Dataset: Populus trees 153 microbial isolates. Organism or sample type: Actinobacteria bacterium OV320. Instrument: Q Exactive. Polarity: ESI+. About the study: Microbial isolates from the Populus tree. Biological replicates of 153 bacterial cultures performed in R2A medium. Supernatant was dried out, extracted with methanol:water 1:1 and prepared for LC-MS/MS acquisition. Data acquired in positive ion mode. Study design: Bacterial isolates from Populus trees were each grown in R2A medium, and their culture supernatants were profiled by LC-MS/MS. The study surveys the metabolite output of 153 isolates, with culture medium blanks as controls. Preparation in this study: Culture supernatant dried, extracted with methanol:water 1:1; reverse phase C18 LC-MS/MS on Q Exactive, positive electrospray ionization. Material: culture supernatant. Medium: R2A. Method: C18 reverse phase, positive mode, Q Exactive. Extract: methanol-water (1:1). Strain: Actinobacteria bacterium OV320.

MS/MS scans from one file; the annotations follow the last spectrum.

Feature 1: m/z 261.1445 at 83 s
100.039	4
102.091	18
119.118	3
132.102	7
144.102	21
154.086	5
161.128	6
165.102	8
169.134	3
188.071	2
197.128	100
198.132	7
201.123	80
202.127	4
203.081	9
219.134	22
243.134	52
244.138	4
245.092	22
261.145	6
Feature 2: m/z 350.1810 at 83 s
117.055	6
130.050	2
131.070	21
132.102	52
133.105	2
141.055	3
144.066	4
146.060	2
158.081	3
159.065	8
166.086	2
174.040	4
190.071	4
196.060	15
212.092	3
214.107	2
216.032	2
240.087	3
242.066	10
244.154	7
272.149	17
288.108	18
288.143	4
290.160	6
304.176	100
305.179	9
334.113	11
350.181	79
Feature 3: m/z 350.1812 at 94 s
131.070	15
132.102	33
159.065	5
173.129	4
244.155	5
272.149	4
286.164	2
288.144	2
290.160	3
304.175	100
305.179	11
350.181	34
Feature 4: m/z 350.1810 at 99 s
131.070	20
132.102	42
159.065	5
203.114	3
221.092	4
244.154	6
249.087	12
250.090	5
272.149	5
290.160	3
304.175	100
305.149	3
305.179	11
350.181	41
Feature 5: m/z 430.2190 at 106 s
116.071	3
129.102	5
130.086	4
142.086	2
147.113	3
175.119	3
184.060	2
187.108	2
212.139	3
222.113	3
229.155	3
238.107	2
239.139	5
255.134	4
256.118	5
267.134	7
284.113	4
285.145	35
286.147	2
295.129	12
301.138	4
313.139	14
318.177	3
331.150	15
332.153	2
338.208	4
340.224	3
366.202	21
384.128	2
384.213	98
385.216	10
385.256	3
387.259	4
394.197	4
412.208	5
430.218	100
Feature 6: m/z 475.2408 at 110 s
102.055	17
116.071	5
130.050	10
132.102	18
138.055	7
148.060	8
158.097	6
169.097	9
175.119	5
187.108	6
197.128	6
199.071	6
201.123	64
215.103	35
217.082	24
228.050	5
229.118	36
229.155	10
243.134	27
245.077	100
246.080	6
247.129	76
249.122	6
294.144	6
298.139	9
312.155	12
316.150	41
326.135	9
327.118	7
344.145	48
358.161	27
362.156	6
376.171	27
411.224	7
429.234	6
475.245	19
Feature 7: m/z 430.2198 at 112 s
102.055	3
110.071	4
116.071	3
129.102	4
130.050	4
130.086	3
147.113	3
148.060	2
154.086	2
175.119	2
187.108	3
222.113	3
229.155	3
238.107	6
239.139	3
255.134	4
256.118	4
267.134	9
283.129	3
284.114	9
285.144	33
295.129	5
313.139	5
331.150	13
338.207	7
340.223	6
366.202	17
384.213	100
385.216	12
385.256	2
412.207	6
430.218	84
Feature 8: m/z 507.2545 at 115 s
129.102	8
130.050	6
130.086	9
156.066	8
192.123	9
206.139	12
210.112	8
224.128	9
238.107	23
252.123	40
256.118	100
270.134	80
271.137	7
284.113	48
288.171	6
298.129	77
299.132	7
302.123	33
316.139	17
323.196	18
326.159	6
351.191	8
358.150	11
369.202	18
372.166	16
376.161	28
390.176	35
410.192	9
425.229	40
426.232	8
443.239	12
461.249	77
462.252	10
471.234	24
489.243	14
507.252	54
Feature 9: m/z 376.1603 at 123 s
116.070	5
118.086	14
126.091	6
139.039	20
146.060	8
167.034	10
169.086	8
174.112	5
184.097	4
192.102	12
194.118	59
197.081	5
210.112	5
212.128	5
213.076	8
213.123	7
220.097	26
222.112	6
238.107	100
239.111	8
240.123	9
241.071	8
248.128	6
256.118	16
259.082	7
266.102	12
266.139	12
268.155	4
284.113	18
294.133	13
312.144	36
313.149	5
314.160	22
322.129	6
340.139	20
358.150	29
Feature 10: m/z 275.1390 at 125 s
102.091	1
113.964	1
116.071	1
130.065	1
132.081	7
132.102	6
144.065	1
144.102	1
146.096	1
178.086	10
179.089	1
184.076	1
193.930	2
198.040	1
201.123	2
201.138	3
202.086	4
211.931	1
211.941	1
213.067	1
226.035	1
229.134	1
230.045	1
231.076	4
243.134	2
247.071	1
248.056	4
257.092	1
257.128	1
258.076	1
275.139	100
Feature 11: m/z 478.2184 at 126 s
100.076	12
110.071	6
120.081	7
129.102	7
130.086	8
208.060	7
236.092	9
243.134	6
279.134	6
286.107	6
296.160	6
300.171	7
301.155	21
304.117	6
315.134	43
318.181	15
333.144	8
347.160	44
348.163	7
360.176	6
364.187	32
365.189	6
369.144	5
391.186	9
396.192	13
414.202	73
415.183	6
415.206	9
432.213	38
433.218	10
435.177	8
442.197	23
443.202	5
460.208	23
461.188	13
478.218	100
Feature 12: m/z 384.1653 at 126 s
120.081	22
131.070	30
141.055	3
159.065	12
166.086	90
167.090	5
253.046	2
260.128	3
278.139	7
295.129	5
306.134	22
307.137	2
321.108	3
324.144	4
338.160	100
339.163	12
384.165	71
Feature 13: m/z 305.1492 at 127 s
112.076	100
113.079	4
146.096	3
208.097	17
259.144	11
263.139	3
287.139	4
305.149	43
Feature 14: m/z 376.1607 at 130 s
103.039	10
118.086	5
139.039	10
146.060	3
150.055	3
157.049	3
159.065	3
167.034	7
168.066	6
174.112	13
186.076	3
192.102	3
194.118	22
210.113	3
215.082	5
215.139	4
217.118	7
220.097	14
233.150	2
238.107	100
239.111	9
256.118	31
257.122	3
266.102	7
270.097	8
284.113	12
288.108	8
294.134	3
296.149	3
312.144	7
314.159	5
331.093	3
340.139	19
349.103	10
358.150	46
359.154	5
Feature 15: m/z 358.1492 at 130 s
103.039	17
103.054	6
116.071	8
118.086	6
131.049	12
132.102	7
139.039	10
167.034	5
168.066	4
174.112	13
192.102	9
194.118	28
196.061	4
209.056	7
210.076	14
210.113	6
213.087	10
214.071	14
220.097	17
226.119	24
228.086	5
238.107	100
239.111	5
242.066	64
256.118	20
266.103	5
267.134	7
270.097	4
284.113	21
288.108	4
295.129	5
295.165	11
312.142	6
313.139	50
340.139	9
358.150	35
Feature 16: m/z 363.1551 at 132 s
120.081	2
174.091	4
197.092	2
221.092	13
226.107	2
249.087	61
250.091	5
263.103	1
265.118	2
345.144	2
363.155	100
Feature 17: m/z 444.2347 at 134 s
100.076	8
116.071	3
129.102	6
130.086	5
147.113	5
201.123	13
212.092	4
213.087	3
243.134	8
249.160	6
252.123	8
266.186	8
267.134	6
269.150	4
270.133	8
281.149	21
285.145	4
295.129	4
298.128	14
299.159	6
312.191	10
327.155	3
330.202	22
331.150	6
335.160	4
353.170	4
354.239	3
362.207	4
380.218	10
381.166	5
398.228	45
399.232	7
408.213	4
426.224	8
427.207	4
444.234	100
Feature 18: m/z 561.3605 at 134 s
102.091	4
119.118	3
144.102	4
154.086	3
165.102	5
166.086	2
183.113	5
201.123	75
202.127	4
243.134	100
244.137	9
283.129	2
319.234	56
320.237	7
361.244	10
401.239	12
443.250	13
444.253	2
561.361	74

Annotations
1 (261.1445): C11H21N2O5+; most likely C11H20N2O5 as [M+H]+. No structure assigned. Likely class: Fatty Acyls.
Assigned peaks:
261.145: C11H21N2O5+ precursor
243.134: C11H19N2O4+ loss of H2O
219.134: C9H19N2O4+ loss of C2H2O
201.123: C9H17N2O3+ loss of C2H4O2
197.128: C10H17N2O2+ loss of CH2O2 + H2O
165.102: C9H13N2O+ loss of C2H8O4
161.128: C7H17N2O2+
154.086: C8H12NO2+
144.102: C7H14NO2+
132.102: C6H14NO2+
102.091: C5H12NO+
100.039: C4H6NO2+
Ranked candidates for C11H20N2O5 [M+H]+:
CC(=O)N(O)CCCCCNC(=O)CCC(=O)O (in silico), p=0.20
other, p=0.80
2 (350.1810): Tentative composition C15H28NO8+. Likely class: Carboxylic acids and derivatives.
Assigned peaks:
350.181: C15H28NO8+ precursor
304.176: C14H26NO6+ loss of CH2O2
290.160: C13H24NO6+ loss of C2H4O2
288.108: C12H18NO7+ loss of C3H10O
272.149: C13H22NO5+ loss of C2H6O3
244.154: C12H22NO4+
190.071: C7H12NO5+
159.065: C7H11O4+
132.102: C6H14NO2+
131.070: C6H11O3+
117.055: C5H9O3+
3 (350.1812): Tentative composition C15H28NO8+.
Assigned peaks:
350.181: C15H28NO8+ precursor
304.175: C14H26NO6+ loss of CH2O2
272.149: C13H22NO5+ loss of C2H6O3
244.155: C12H22NO4+
159.065: C7H11O4+
132.102: C6H14NO2+
131.070: C6H11O3+
4 (350.1810): Tentative composition C15H28NO8+.
Assigned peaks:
350.181: C15H28NO8+ precursor
304.175: C14H26NO6+ loss of CH2O2
272.149: C13H22NO5+ loss of C2H6O3
244.154: C12H22NO4+
159.065: C7H11O4+
132.102: C6H14NO2+
131.070: C6H11O3+
5 (430.2190): C19H32N3O8+; most likely C19H31N3O8 as [M+H]+. No structure assigned.
Assigned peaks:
430.218: C19H32N3O8+ precursor
412.208: C19H30N3O7+ loss of H2O
394.197: C19H28N3O6+ loss of 2 H2O
384.213: C18H30N3O6+ loss of CH2O2
366.202: C18H28N3O5+ loss of CH2O2 + H2O
338.208: C17H28N3O4+ loss of C2H4O4
331.150: C14H23N2O7+ loss of C5H9NO
313.139: C14H21N2O6+
295.129: C14H19N2O5+
285.145: C13H21N2O5+
284.113: C13H18NO6+
267.134: C13H19N2O4+
256.118: C12H18NO5+
239.139: C12H19N2O3+
130.086: C6H12NO2+
129.102: C6H13N2O+
6 (475.2408): C20H35N4O9+; most likely C20H34N4O9 as [M+H]+. No structure assigned.
Assigned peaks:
475.245: C20H35N4O9+ precursor
429.234: C19H33N4O7+ loss of CH2O2
411.224: C19H31N4O6+ loss of CH2O2 + H2O
376.171: C15H26N3O8+ loss of C5H9NO
362.156: C14H24N3O8+
358.161: C15H24N3O7+
344.145: C14H22N3O7+
327.118: C14H19N2O7+
326.135: C14H20N3O6+
316.150: C13H22N3O6+
312.155: C14H22N3O5+
298.139: C13H20N3O5+
294.144: C14H20N3O4+
247.129: C10H19N2O5+
245.077: C9H13N2O6+
243.134: C11H19N2O4+
229.155: C11H21N2O3+
229.118: C10H17N2O4+
228.050: C9H10NO6+
217.082: C8H13N2O5+
215.103: C9H15N2O4+
201.123: C9H17N2O3+
199.071: C8H11N2O4+
197.128: C10H17N2O2+
187.108: C8H15N2O3+
175.119: C6H15N4O2+
169.097: C8H13N2O2+
158.097: C11H12N+
148.060: C5H10NO4+
138.055: C7H8NO2+
132.102: C6H14NO2+
130.050: C5H8NO3+
116.071: C5H10NO2+
102.055: C4H8NO2+
7 (430.2198): C19H32N3O8+; most likely C19H31N3O8 as [M+H]+. No structure assigned.
Assigned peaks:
430.218: C19H32N3O8+ precursor
412.207: C19H30N3O7+ loss of H2O
384.213: C18H30N3O6+ loss of CH2O2
366.202: C18H28N3O5+ loss of CH2O2 + H2O
340.223: C17H30N3O4+ loss of C2H2O4
338.207: C17H28N3O4+ loss of C2H4O4
331.150: C14H23N2O7+ loss of C5H9NO
313.139: C14H21N2O6+
295.129: C14H19N2O5+
285.144: C13H21N2O5+
284.114: C13H18NO6+
267.134: C13H19N2O4+
256.118: C12H18NO5+
238.107: C12H16NO4+
130.050: C5H8NO3+
129.102: C6H13N2O+
110.071: C5H8N3+
8 (507.2545): Best formula C22H38N2O11 as [M+H]+; not identified further.
Assigned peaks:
507.252: C22H39N2O11+ precursor
489.243: C22H37N2O10+ loss of H2O
471.234: C22H35N2O9+ loss of 2 H2O
461.249: C21H37N2O9+ loss of CH2O2
443.239: C21H35N2O8+ loss of CH2O2 + H2O
425.229: C21H33N2O7+ loss of CH6O4
390.176: C17H28NO9+
376.161: C16H26NO9+
372.166: C17H26NO8+
369.202: C18H29N2O6+
358.150: C16H24NO8+
326.159: C16H24NO6+
323.196: C17H27N2O4+
316.139: C14H22NO7+
302.123: C13H20NO7+
298.129: C14H20NO6+
284.113: C13H18NO6+
270.134: C13H20NO5+
256.118: C12H18NO5+
252.123: C13H18NO4+
238.107: C12H16NO4+
224.128: C12H18NO3+
210.112: C11H16NO3+
206.139: C9H20NO4+
192.123: C8H18NO4+
156.066: C7H10NO3+
130.086: C6H12NO2+
130.050: C5H8NO3+
129.102: C6H13N2O+
9 (376.1603): The ion is C16H26NO9+. Likely class: Carboxylic acids and derivatives.
Assigned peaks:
358.150: C16H24NO8+ loss of H2O
340.139: C16H22NO7+ loss of 2 H2O
322.129: C16H20NO6+ loss of 3 H2O
314.160: C15H24NO6+ loss of CH2O3
312.144: C15H22NO6+ loss of CH2O2 + H2O
294.133: C15H20NO5+ loss of CH6O4
284.113: C13H18NO6+ loss of C3H8O3
268.155: C14H22NO4+
266.139: C14H20NO4+
266.102: C13H16NO5+
259.082: C11H15O7+
256.118: C12H18NO5+
248.128: C14H18NO3+
241.071: C11H13O6+
240.123: C12H18NO4+
238.107: C12H16NO4+
222.112: C12H16NO3+
213.076: C10H13O5+
212.128: C11H18NO3+
210.112: C11H16NO3+
197.081: C10H13O4+
194.118: C11H16NO2+
192.102: C11H14NO2+
174.112: C8H16NO3+
169.086: C9H13O3+
167.034: C8H7O4+
146.060: C9H8NO+
139.039: C7H7O3+
126.091: C7H12NO+
118.086: C5H12NO2+
116.070: C5H10NO2+
10 (275.1390): C15H19N2O3+; most likely C15H18N2O3 as [M+H]+. No structure assigned.
Assigned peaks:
275.139: C15H19N2O3+ precursor
257.128: C15H17N2O2+ loss of H2O
231.076: C12H11N2O3+ loss of C3H8
229.134: C14H17N2O+ loss of CH2O2
213.067: C12H9N2O2+ loss of C3H10O
202.086: C12H12NO2+ loss of C3H7NO
201.138: C13H17N2+ loss of C2H2O3
184.076: C12H10NO+ loss of C3H9NO2
178.086: C10H12NO2+ loss of C5H7NO
146.096: C10H12N+
144.102: C7H14NO2+
144.065: C6H10NO3+
132.102: C6H14NO2+
132.081: C9H10N+
130.065: C9H8N+
116.071: C5H10NO2+
102.091: C5H12NO+
11 (478.2184): C23H32N3O8+; most likely C23H31N3O8 as [M+H]+. No structure assigned.
Assigned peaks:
478.218: C23H32N3O8+ precursor
460.208: C23H30N3O7+ loss of H2O
442.197: C23H28N3O6+ loss of 2 H2O
435.177: C21H27N2O8+ loss of C2H5N
432.213: C22H30N3O6+ loss of CH2O2
414.202: C22H28N3O5+ loss of CH2O2 + H2O
396.192: C22H26N3O4+ loss of CH6O4
391.186: C20H27N2O6+ loss of C3H5NO2
369.144: C20H21N2O5+
364.187: C18H26N3O5+
360.176: C15H26N3O7+
347.160: C18H23N2O5+
333.144: C17H21N2O5+
318.181: C17H24N3O3+
315.134: C17H19N2O4+
304.117: C16H18NO5+
301.155: C17H21N2O3+
300.171: C17H22N3O2+
296.160: C14H22N3O4+
286.107: C16H16NO4+
279.134: C14H19N2O4+
243.134: C11H19N2O4+
236.092: C12H14NO4+
208.060: C10H10NO4+
130.086: C6H12NO2+
129.102: C6H13N2O+
120.081: C8H10N+
110.071: C5H8N3+
100.076: C5H10NO+
Ranked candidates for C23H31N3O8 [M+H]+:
O=C(O)CCCC(=O)NCCCCC(NC1CCc2ccccc2N(CC(=O)O)C1=O)C(=O)O (in silico), p=0.13
other, p=0.87
12 (384.1653): C18H26NO8+; most likely C18H25NO8 as [M+H]+. No structure assigned. Likely class: Carboxylic acids and derivatives.
Assigned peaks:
384.165: C18H26NO8+ precursor
338.160: C17H24NO6+ loss of CH2O2
324.144: C16H22NO6+ loss of C2H4O2
306.134: C16H20NO5+ loss of C2H6O3
278.139: C15H20NO4+
166.086: C9H12NO2+
159.065: C7H11O4+
131.070: C6H11O3+
120.081: C8H10N+
13 (305.1492): C16H21N2O4+; most likely C16H20N2O4 as [M+H]+. No structure assigned.
Assigned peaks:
305.149: C16H21N2O4+ precursor
259.144: C15H19N2O2+ loss of CH2O2
208.097: C11H14NO3+ loss of C5H7NO
112.076: C6H10NO+
Ranked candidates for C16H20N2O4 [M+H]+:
CC(=O)N1CCCC1C(=O)NC(Cc1ccccc1)C(=O)O, p=0.23
CC(=O)NC(Cc1ccccc1)C(=O)N1CCCC1C(=O)O, p=0.04
other, p=0.73
14 (376.1607): The ion is C16H26NO9+.
Assigned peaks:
358.150: C16H24NO8+ loss of H2O
340.139: C16H22NO7+ loss of 2 H2O
314.159: C15H24NO6+ loss of CH2O3
312.144: C15H22NO6+ loss of CH2O2 + H2O
288.108: C12H18NO7+ loss of C4H8O2
284.113: C13H18NO6+ loss of C3H8O3
270.097: C12H16NO6+
266.102: C13H16NO5+
256.118: C12H18NO5+
238.107: C12H16NO4+
194.118: C11H16NO2+
174.112: C8H16NO3+
168.066: C8H10NO3+
167.034: C8H7O4+
139.039: C7H7O3+
118.086: C5H12NO2+
103.039: C4H7O3+
15 (358.1492): The ion is C16H24NO8+.
Assigned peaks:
358.150: C16H24NO8+ precursor
340.139: C16H22NO7+ loss of H2O
288.108: C12H18NO7+ loss of C4H6O
284.113: C13H18NO6+ loss of C3H6O2
270.097: C12H16NO6+ loss of C4H8O2
266.103: C13H16NO5+ loss of C3H8O3
256.118: C12H18NO5+
242.066: C10H12NO6+
238.107: C12H16NO4+
228.086: C10H14NO5+
220.097: C12H14NO3+
214.071: C9H12NO5+
210.113: C11H16NO3+
210.076: C10H12NO4+
196.061: C9H10NO4+
194.118: C11H16NO2+
192.102: C11H14NO2+
174.112: C8H16NO3+
168.066: C8H10NO3+
167.034: C8H7O4+
139.039: C7H7O3+
132.102: C6H14NO2+
131.049: C9H7O+
118.086: C5H12NO2+
116.071: C5H10NO2+
103.054: C8H7+
103.039: C4H7O3+
16 (363.1551): Tentative composition C18H23N2O6+.
Assigned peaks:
363.155: C18H23N2O6+ precursor
249.087: C12H13N2O4+
221.092: C11H13N2O3+
174.091: C11H12NO+
17 (444.2347): C20H34N3O8+; most likely C20H33N3O8 as [M+H]+. No structure assigned.
Assigned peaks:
444.234: C20H34N3O8+ precursor
427.207: C20H31N2O8+ loss of NH3
426.224: C20H32N3O7+ loss of H2O
408.213: C20H30N3O6+ loss of 2 H2O
398.228: C19H32N3O6+ loss of CH2O2
381.166: C18H25N2O7+ loss of C2H9NO
380.218: C19H30N3O5+ loss of CH2O2 + H2O
362.207: C19H28N3O4+ loss of CH6O4
354.239: C18H32N3O4+ loss of C2H2O4
353.170: C17H25N2O6+ loss of C3H9NO2
335.160: C17H23N2O5+
331.150: C14H23N2O7+
330.202: C15H28N3O5+
327.155: C15H23N2O6+
312.191: C15H26N3O4+
299.159: C14H23N2O5+
298.128: C14H20NO6+
295.129: C14H19N2O5+
285.145: C13H21N2O5+
281.149: C14H21N2O4+
270.133: C13H20NO5+
269.150: C13H21N2O4+
267.134: C13H19N2O4+
266.186: C14H24N3O2+
252.123: C13H18NO4+
249.160: C14H21N2O2+
243.134: C11H19N2O4+
213.087: C9H13N2O4+
212.092: C10H14NO4+
201.123: C9H17N2O3+
147.113: C6H15N2O2+
130.086: C6H12NO2+
129.102: C6H13N2O+
116.071: C5H10NO2+
100.076: C5H10NO+
18 (561.3605): Level 2: deferoxamine | C25H48N6O8 | [M+H]+ | C(=O)(CCC(=O)N(O)CCCCCN)NCCCCCN(O)C(=O)CCC(=O)NCCCCCN(O)C(C)=O.
Assigned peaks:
561.361: C25H49N6O8+ precursor
443.250: C20H35N4O7+
401.239: C18H33N4O6+
361.244: C16H33N4O5+
319.234: C14H31N4O4+ (piece *N(O)CCCCCNC(=O)CCC(=O)N(O)CCCCCN)
283.129: C13H19N2O5+
243.134: C11H19N2O4+ (piece *C(=O)CCC(=O)NCCCCCN(O)C(C)=O)
201.123: C9H17N2O3+
183.113: C9H15N2O2+
166.086: C9H12NO2+
165.102: C9H13N2O+
154.086: C8H12NO2+
144.102: C7H14NO2+ (piece *CCCCCN(O)C(C)=O)
119.118: C5H15N2O+ (piece *N(O)CCCCCN)
102.091: C5H12NO+
